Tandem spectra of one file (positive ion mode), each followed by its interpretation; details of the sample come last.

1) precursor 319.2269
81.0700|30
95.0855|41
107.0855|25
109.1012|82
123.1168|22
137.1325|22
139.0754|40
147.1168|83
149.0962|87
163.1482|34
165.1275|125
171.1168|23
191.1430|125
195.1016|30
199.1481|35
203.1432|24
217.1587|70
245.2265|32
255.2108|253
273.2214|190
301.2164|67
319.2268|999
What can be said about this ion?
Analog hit: 7-hydroxy-1,4a-dimethyl-9-oxo-7-propan-2-yl-2,3,4,4b,5,6,10,10a-octahydrophenanthrene-1-carboxylic acid | CC(C)C1(O)C=C2C(=O)CC3C(C)(C(=O)O)CCCC3(C)C2CC1 | [M+H-H2O]+ | delta +2.0157 | +H2. Ion formula C20H31O3+. Most simply two more hydrogens (a reduced form), position undetermined. The formula is firmer than the structure. tR 624 s.
Annotated peaks: 81.0700: C6H9+; 95.0855: C7H11+; 107.0855: C8H11+; 109.1012: C8H13+; 123.1168: C9H15+; 137.1325: C10H17+; 139.0754: C8H11O2+; 147.1168: C11H15+; 149.0962: C10H13O+; 163.1482: C12H19+; 165.1275: C11H17O+; 191.1430: C13H19O+; 199.1481: C15H19+; 203.1432: C14H19O+; 217.1587: C15H21O+; 245.2265: C18H29+ (loss of C2H2O3); 255.2108: C19H27+ (loss of CH2O2 + H2O); 273.2214: C19H29O+ (loss of CH2O2); 301.2164: C20H29O2+ (loss of H2O); 319.2268: C20H31O3+ (precursor)

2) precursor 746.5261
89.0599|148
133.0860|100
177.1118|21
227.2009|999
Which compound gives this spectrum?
C36H76NO14+; most likely C36H72O14 as [M+NH4]+. No structure assigned. Class: Fatty Acyls. tR 634 s.
Annotated peaks: 89.0599: C4H9O2+; 133.0860: C6H13O3+; 227.2009: C14H27O2+
Structure candidates for C36H72O14 [M+NH4]+, most likely first: 0.54 CCCCCCCCCCCC(=O)OCCOCCOCCOCCOCCOCCOCCOCCOCCOCCOCCOCCO; 0.46 not listed

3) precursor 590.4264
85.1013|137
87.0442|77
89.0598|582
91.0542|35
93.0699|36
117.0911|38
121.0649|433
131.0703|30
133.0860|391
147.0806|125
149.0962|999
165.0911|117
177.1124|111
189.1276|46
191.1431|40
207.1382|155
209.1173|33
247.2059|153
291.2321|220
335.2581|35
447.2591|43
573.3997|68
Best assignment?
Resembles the [M+NH4]+ spectrum of Nonoxynol-9 (CCCCCCCCCc1ccc(OCCOCCOCCOCCOCCOCCOCCOCCOCCO)cc1, m/z 634.4525); the precursor differs by -C2H4O. Likely C31H56O9, observed as [M+NH4]+. The formula is firmer than the structure. tR 641 s.
Annotated peaks: 85.1013: C6H13+; 87.0442: C4H7O2+; 91.0542: C7H7+; 93.0699: C7H9+; 121.0649: C8H9O+; 131.0703: C6H11O3+; 147.0806: C10H11O+; 149.0962: C10H13O+; 165.0911: C10H13O2+; 209.1173: C12H17O3+; 247.2059: C17H27O+; 291.2321: C19H31O2+; 447.2591: C22H39O9+; 573.3997: C31H57O9+ (loss of NH3)

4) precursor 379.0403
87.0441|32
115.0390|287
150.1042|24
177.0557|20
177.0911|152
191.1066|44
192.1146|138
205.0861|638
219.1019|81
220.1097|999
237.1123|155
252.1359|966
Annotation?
Unknown. tR 644 s.

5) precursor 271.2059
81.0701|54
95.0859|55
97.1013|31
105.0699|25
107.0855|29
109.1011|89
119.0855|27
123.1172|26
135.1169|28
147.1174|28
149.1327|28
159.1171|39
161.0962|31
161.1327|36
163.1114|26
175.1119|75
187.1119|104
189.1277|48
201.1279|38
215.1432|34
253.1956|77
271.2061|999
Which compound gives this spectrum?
The ion is C19H27O+. tR 662 s.
Annotated peaks: 81.0701: C6H9+; 95.0859: C7H11+; 97.1013: C7H13+; 105.0699: C8H9+; 107.0855: C8H11+; 109.1011: C8H13+; 119.0855: C9H11+; 123.1172: C9H15+; 135.1169: C10H15+; 147.1174: C11H15+; 149.1327: C11H17+; 159.1171: C12H15+; 161.0962: C11H13O+; 161.1327: C12H17+; 163.1114: C11H15O+; 175.1119: C12H15O+ (loss of C7H12); 187.1119: C13H15O+ (loss of C6H12); 189.1277: C13H17O+ (loss of C6H10); 201.1279: C14H17O+ (loss of C5H10); 215.1432: C15H19O+ (loss of C4H8); 253.1956: C19H25+ (loss of H2O); 271.2061: C19H27O+ (precursor)

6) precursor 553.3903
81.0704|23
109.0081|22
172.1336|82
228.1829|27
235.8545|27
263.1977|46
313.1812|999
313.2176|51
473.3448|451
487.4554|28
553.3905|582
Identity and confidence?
C30H58NaO5S+; most likely C30H58O5S as [M+Na]+. No structure assigned. Class: Carboxylic acids and derivatives. Another ion of the same compound would help confirm this. tR 704 s.
Annotated peaks: 263.1977: C15H28NaO2+; 313.1812: C15H30NaO3S+; 313.2176: C16H34NaO2S+; 553.3905: C30H58NaO5S+ (precursor)

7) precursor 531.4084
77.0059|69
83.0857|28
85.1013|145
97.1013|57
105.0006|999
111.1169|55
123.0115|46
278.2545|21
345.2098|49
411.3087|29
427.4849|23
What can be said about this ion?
C30H59O5S+; most likely C30H58O5S as [M+H]+. No structure assigned. Class: Carboxylic acids and derivatives. tR 705 s.
Annotated peaks: 77.0059: C2H5OS+; 85.1013: C6H13+; 97.1013: C7H13+; 105.0006: C3H5O2S+; 111.1169: C8H15+; 123.0115: C3H7O3S+; 345.2098: C18H33O4S+
Structure candidates for C30H58O5S [M+H]+, most likely first: 0.44 Didodecyl 3,3'-sulphinylbispropionate, CCCCCCCCCCCCOC(=O)CC[S+]([O-])CCC(=O)OCCCCCCCCCCCC; 0.04 CCCCCCCCCCCCOC(=O)CCSCCC(=O)OCCCCCCC(O)CCCCC; 0.03 CCCCCCCCCCCCOC(=O)CCSCC(O)C(=O)OCCCCCCCCCCCC; 0.03 CCCCCCCCCCCCOC(=O)CCSCCC(=O)OCCCCCCCCCCCCO (in silico); 0.46 not listed

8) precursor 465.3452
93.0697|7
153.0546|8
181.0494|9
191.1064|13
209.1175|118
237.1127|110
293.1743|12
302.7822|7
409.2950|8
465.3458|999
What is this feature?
C28H46N2NaO2+; most likely C28H46N2O2 as [M+Na]+. No structure assigned. Another ion of the same compound would help confirm this. tR 716 s.
Annotated peaks: 93.0697: C7H9+; 191.1064: C12H15O2+; 209.1175: C13H16NNa+•; 237.1127: C14H16NNaO+•; 293.1743: C18H24NNaO+•; 465.3458: C28H46N2NaO2+ (precursor)

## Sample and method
Source given for the study: environmental samples
Mass spectrometer: Q Exactive
Method: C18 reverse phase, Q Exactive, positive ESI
Extract: solid phase extraction (PPL), methanol
Material: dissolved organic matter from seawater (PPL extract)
Dataset: Lab ETNP 2017 and 2018
Repository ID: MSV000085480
